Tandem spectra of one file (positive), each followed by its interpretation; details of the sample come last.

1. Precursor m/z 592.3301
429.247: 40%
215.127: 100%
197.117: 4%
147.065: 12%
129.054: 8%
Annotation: Ion C28H50NO12+, likely [M+NH4]+ of C28H46O12; structure open. RT = 16.0 min.
Possible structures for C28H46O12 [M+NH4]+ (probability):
  22% CC(C)(COC(=O)CCCCC(=O)O)COC(=O)CCCCC(=O)OCC(C)(C)COC(=O)CCCCC(=O)O (in silico)
  78% none of these
Assigned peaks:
  129.054 C6H9O3+
  147.065 C6H11O4+
  197.117 C11H17O3+
  215.127 C11H19O4+
  429.247 C22H37O8+

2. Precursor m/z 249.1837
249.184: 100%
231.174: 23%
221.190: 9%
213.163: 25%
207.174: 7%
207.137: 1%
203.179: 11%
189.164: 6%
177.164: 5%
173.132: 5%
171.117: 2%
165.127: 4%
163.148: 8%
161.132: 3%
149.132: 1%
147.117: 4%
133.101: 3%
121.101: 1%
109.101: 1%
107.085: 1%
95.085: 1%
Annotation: Ion C16H25O2+, likely [M+H]+ of C16H24O2; structure open. RT = 16.1 min.
Assigned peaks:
  95.085 C7H11+
  107.085 C8H11+
  109.101 C8H13+
  121.101 C9H13+
  133.101 C10H13+
  147.117 C11H15+
  149.132 C11H17+
  161.132 C12H17+ loss of C4H8O2
  163.148 C12H19+ loss of C4H6O2
  165.127 C11H17O+ loss of C5H8O
  171.117 C13H15+ loss of C3H10O2
  173.132 C13H17+ loss of C3H8O2
  177.164 C13H21+ loss of C3H4O2
  189.164 C14H21+ loss of C2H4O2
  203.179 C15H23+ loss of CH2O2
  207.137 C13H19O2+ loss of C3H6
  207.174 C14H23O+ loss of C2H2O
  213.163 C16H21+ loss of 2 H2O
  221.190 C15H25O+ loss of CO
  231.174 C16H23O+ loss of H2O
  249.184 C16H25O2+ (precursor)

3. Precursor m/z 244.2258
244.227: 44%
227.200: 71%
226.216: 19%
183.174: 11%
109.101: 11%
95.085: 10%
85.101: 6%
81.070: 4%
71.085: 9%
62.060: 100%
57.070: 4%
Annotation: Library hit: N-lauroylethanolamine; C14H29NO2; [M+H]+; CCCCCCCCCCCC(=O)NCCO. The spectrum does not place double bonds or branches. RT = 16.2 min.
Assigned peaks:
  57.070 C4H9+
  62.060 C2H8NO+
  71.085 C5H11+
  81.070 C6H9+
  85.101 C6H13+
  95.085 C7H11+
  109.101 C8H13+
  183.174 C12H23O+ loss of C2H7NO
  226.216 C14H28NO+ loss of H2O
  227.200 C14H27O2+ loss of NH3
  244.227 C14H30NO2+ (precursor)

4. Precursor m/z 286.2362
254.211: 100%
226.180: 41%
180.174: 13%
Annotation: Ion formula C16H32NO3+; adduct and structure open. RT = 16.2 min.
Possible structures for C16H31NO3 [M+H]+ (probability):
  12% methyl 6-(nonylamino)-6-oxohexanoate, CCCCCCCCCNC(=O)CCCCC(=O)OC
  88% none of these
Assigned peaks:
  180.174 C12H22N+
  226.180 C13H24NO2+ loss of C3H8O
  254.211 C15H28NO2+ loss of CH4O

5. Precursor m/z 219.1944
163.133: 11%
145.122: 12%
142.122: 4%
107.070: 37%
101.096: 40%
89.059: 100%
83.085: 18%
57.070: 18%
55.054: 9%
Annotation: Ion formula C12H27O3+; adduct and structure open. RT = 16.3 min.
Assigned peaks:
  55.054 C4H7+
  57.070 C4H9+
  83.085 C6H11+
  101.096 C6H13O+
  107.070 C4H11O3+
  145.122 C8H17O2+ loss of C4H10O
  163.133 C8H19O3+ loss of C4H8

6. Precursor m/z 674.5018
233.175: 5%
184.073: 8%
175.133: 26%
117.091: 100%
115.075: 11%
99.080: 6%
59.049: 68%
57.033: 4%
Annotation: C33H68O12, seen as [M+NH4]+; assigned to PPG (11), CC(O)COC(C)COC(C)COC(C)COC(C)COC(C)COC(C)COC(C)COC(C)COC(C)COC(C)CO. Likely class: Organooxygen compounds. RT = 16.3 min.
Possible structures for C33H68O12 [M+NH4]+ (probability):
  92% PPG (11), CC(O)COC(C)COC(C)COC(C)COC(C)COC(C)COC(C)COC(C)COC(C)COC(C)COC(C)CO
  8% none of these
Assigned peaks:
  57.033 C3H5O+
  59.049 C3H7O+
  99.080 C6H11O+
  115.075 C6H11O2+
  117.091 C6H13O2+
  175.133 C9H19O3+
  233.175 C12H25O4+

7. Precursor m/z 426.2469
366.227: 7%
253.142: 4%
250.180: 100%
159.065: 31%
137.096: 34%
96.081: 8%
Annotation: Tentative composition C22H36NO7+. RT = 16.4 min.
Assigned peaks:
  96.081 C6H10N+
  137.096 C9H13O+
  159.065 C7H11O4+
  250.180 C15H24NO2+
  253.142 C14H21O4+
  366.227 C20H32NO5+ loss of C2H4O2

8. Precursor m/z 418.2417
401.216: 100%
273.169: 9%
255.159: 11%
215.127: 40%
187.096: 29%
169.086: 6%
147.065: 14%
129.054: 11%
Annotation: Ion C20H36NO8+, likely [M+NH4]+ of C20H32O8; structure open. RT = 16.4 min.
Assigned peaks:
  129.054 C6H9O3+
  147.065 C6H11O4+
  169.086 C9H13O3+
  187.096 C9H15O4+
  215.127 C11H19O4+
  255.159 C14H23O4+
  273.169 C14H25O5+
  401.216 C20H33O8+ loss of NH3

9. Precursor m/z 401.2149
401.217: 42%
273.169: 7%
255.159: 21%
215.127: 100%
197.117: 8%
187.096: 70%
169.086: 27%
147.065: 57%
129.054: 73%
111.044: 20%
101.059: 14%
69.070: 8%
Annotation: Ion formula C20H33O8+; adduct and structure open. RT = 16.4 min.
Assigned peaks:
  69.070 C5H9+
  101.059 C5H9O2+
  111.044 C6H7O2+
  129.054 C6H9O3+
  147.065 C6H11O4+
  169.086 C9H13O3+
  187.096 C9H15O4+
  197.117 C11H17O3+
  215.127 C11H19O4+
  255.159 C14H23O4+
  273.169 C14H25O5+
  401.217 C20H33O8+ (precursor)

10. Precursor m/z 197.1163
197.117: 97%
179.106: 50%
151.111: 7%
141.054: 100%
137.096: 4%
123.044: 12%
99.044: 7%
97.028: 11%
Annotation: Ion C11H17O3+, likely [M+H]+ of C11H16O3; structure open. RT = 16.4 min.
Possible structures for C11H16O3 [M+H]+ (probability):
  7% 5,5-dimethyl-2-(2-oxopropyl)cyclohexane-1,3-dione, CC(=O)CC1C(=O)CC(C)(C)CC1=O
  3% 2-tert-butyl-4,8-dioxatricyclo[4.2.1.03,7]nonan-5-one, CC(C)(C)C1C2CC3C(=O)OC1C3O2
  90% none of these
Assigned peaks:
  97.028 C5H5O2+
  99.044 C5H7O2+ loss of C6H10O
  123.044 C7H7O2+ loss of C4H10O
  137.096 C9H13O+ loss of C2H4O2
  141.054 C7H9O3+ loss of C4H8
  151.111 C10H15O+ loss of CH2O2
  179.106 C11H15O2+ loss of H2O
  197.117 C11H17O3+ (precursor)

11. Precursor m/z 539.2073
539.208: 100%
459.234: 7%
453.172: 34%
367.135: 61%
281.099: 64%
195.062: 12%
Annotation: Ion formula C24H36NaO12+; adduct and structure open. RT = 16.5 min.
Assigned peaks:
  195.062 C8H12NaO4+
  281.099 C12H18NaO6+
  367.135 C16H24NaO8+
  453.172 C20H30NaO10+ loss of C4H6O2
  539.208 C24H36NaO12+ (precursor)

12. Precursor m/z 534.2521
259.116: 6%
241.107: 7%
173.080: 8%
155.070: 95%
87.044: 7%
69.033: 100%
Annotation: Ion C24H40NO12+, likely [M+NH4]+ of C24H36O12; structure open. Likely class: Carboxylic acids and derivatives. RT = 16.6 min.
Possible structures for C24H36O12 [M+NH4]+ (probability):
  41% CC1CC(=O)OC(C)CC(=O)OC(C)CC(=O)OC(C)CC(=O)OC(C)CC(=O)OC(C)CC(=O)O1
  59% none of these
Assigned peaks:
  69.033 C4H5O+
  87.044 C4H7O2+
  155.070 C8H11O3+
  173.080 C8H13O4+
  241.107 C12H17O5+
  259.116 C12H19O6+

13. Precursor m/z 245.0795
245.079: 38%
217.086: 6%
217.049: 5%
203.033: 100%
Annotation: Ion formula C14H13O4+; adduct and structure open. RT = 16.6 min.
Assigned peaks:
  203.033 C11H7O4+ loss of C3H6
  217.049 C12H9O4+ loss of C2H4
  217.086 C13H13O3+ loss of CO
  245.079 C14H13O4+ (precursor)

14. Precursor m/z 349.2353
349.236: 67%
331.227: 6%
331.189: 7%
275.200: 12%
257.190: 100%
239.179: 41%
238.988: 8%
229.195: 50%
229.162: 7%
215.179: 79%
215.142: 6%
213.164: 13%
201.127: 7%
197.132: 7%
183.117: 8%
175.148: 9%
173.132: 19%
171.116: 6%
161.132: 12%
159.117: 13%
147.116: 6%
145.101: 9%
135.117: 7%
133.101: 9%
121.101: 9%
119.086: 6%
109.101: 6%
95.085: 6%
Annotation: Ion formula C21H33O4+; adduct and structure open. RT = 16.6 min.
Assigned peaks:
  95.085 C7H11+
  109.101 C8H13+
  119.086 C9H11+
  121.101 C9H13+
  133.101 C10H13+
  135.117 C10H15+
  145.101 C11H13+
  147.116 C11H15+
  159.117 C12H15+
  161.132 C12H17+
  171.116 C13H15+
  173.132 C13H17+
  175.148 C13H19+
  183.117 C14H15+
  201.127 C14H17O+
  213.164 C16H21+
  215.142 C15H19O+
  215.179 C16H23+
  229.195 C17H25+
  239.179 C18H23+
  257.190 C18H25O+ loss of C3H8O3
  275.200 C18H27O2+ loss of C3H6O2
  331.227 C21H31O3+ loss of H2O
  349.236 C21H33O4+ (precursor)

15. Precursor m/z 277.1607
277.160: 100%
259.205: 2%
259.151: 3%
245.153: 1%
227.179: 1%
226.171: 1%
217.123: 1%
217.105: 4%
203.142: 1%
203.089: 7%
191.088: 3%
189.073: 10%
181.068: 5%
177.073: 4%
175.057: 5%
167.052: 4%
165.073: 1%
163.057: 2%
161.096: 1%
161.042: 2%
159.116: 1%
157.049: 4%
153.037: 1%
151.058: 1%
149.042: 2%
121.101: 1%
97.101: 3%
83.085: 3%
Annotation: Ion formula C17H25OS+; adduct and structure open. RT = 16.7 min.
Assigned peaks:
  83.085 C6H11+
  97.101 C7H13+
  121.101 C9H13+
  149.042 C9H9S+
  151.058 C9H11S+
  153.037 C8H9OS+
  159.116 C12H15+
  161.042 C10H9S+
  161.096 C11H13O+
  163.057 C10H11S+
  165.073 C10H13S+
  167.052 C9H11OS+
  175.057 C11H11S+
  177.073 C11H13S+
  181.068 C10H13OS+ loss of C7H12
  189.073 C12H13S+ loss of C5H12O
  191.088 C12H15S+ loss of C5H10O
  203.089 C13H15S+ loss of C4H10O
  203.142 C14H19O+ loss of C3H6S
  226.171 C17H22+•
  227.179 C17H23+ loss of H2OS
  259.151 C17H23S+ loss of H2O
  277.160 C17H25OS+ (precursor)

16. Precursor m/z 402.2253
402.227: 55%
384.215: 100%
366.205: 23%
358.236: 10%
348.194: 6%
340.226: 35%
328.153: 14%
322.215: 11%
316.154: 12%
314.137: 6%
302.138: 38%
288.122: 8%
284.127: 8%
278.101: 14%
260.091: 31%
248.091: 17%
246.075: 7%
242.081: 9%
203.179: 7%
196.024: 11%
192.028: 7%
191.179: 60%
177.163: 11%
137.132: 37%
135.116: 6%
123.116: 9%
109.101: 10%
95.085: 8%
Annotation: Ion formula C23H32NO5+; adduct and structure open. RT = 16.7 min.
Assigned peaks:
  95.085 C7H11+
  109.101 C8H13+
  123.116 C9H15+
  135.116 C10H15+
  137.132 C10H17+
  177.163 C13H21+
  191.179 C14H23+
  192.028 C9H6NO4+
  196.024 C8H6NO5+
  203.179 C15H23+
  242.081 C14H12NO3+
  246.075 C13H12NO4+
  248.091 C13H14NO4+
  260.091 C14H14NO4+
  278.101 C14H16NO5+
  284.127 C17H18NO3+
  288.122 C16H18NO4+
  302.138 C17H20NO4+
  314.137 C18H20NO4+ loss of C5H12O
  316.154 C18H22NO4+ loss of C5H10O
  322.215 C22H28NO+ loss of CH4O4
  328.153 C19H22NO4+ loss of C4H10O
  340.226 C22H30NO2+ loss of CH2O3
  348.194 C23H26NO2+ loss of 3 H2O
  358.236 C22H32NO3+ loss of CO2
  366.205 C23H28NO3+ loss of 2 H2O
  384.215 C23H30NO4+ loss of H2O
  402.227 C23H32NO5+ (precursor)

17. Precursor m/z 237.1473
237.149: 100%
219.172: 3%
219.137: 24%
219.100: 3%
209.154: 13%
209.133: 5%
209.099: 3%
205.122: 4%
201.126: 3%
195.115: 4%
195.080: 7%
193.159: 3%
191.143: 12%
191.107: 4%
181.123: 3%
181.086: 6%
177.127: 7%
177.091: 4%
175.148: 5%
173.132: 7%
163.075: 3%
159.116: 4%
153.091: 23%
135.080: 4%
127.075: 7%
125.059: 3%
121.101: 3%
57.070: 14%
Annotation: Ion formula C14H21O3+; adduct and structure open. RT = 16.7 min.
Assigned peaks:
  57.070 C4H9+
  121.101 C9H13+
  125.059 C7H9O2+
  127.075 C7H11O2+
  135.080 C9H11O+
  153.091 C9H13O2+ loss of C5H8O
  159.116 C12H15+ loss of C2H6O3
  163.075 C10H11O2+ loss of C4H10O
  173.132 C13H17+ loss of CH2O2 + H2O
  175.148 C13H19+ loss of CH2O3
  177.091 C11H13O2+ loss of C3H8O
  177.127 C12H17O+ loss of C2H4O2
  181.086 C10H13O3+ loss of C4H8
  181.123 C11H17O2+ loss of C3H4O
  191.107 C12H15O2+ loss of C2H6O
  191.143 C13H19O+ loss of CH2O2
  193.159 C13H21O+ loss of CO2
  201.126 C14H17O+ loss of 2 H2O
  205.122 C13H17O2+ loss of CH4O
  219.137 C14H19O2+ loss of H2O
  237.149 C14H21O3+ (precursor)

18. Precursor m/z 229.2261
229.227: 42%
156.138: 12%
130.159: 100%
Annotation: Ion C13H29N2O+, likely [M+H]+ of C13H28N2O; structure open. RT = 16.8 min.
Possible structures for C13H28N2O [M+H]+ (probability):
  22% 1,1,3-tributylurea, CCCCNC(=O)N(CCCC)CCCC
  78% none of these
Assigned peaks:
  130.159 C8H20N+ loss of C5H9NO
  156.138 C9H18NO+ loss of C4H11N
  229.227 C13H29N2O+ (precursor)

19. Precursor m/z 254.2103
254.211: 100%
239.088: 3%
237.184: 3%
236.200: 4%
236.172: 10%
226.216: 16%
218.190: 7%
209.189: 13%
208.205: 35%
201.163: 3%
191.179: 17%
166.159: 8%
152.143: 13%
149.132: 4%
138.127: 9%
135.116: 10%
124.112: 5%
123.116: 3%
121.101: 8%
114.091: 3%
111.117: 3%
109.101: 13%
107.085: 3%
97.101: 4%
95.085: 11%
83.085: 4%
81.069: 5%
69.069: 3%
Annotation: Ion formula C15H28NO2+; adduct and structure open. RT = 17.0 min.
Assigned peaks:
  69.069 C5H9+
  81.069 C6H9+
  83.085 C6H11+
  95.085 C7H11+
  97.101 C7H13+
  107.085 C8H11+
  109.101 C8H13+
  111.117 C8H15+
  114.091 C6H12NO+
  121.101 C9H13+
  123.116 C9H15+
  124.112 C8H14N+
  135.116 C10H15+
  138.127 C9H16N+
  149.132 C11H17+
  152.143 C10H18N+
  166.159 C11H20N+ loss of C4H8O2
  191.179 C14H23+ loss of CH5NO2
  201.163 C15H21+ loss of 2 H2O + NH3
  208.205 C14H26N+ loss of CH2O2
  209.189 C14H25O+ loss of CH3NO
  218.190 C15H24N+ loss of 2 H2O
  226.216 C14H28NO+ loss of CO
  236.200 C15H26NO+ loss of H2O
  237.184 C15H25O2+ loss of NH3
  254.211 C15H28NO2+ (precursor)

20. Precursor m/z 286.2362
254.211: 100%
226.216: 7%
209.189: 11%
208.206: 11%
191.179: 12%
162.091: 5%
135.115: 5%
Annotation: Ion C16H32NO3+, likely [M+H]+ of C16H31NO3; structure open. RT = 17.0 min.
Assigned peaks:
  191.179 C14H23+ loss of C2H9NO3
  208.206 C14H26N+ loss of C2H6O3
  209.189 C14H25O+ loss of C2H7NO2
  226.216 C14H28NO+ loss of C2H4O2
  254.211 C15H28NO2+ loss of CH4O

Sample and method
Source given for the study: environmental samples
Mass spectrometer: LTQ Orbitrap Elite
Study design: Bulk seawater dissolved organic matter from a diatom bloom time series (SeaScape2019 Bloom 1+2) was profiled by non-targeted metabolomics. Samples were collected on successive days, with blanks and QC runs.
Material: bulk seawater dissolved organic matter
Extract: solid phase extraction, PPL 200 mg
Study: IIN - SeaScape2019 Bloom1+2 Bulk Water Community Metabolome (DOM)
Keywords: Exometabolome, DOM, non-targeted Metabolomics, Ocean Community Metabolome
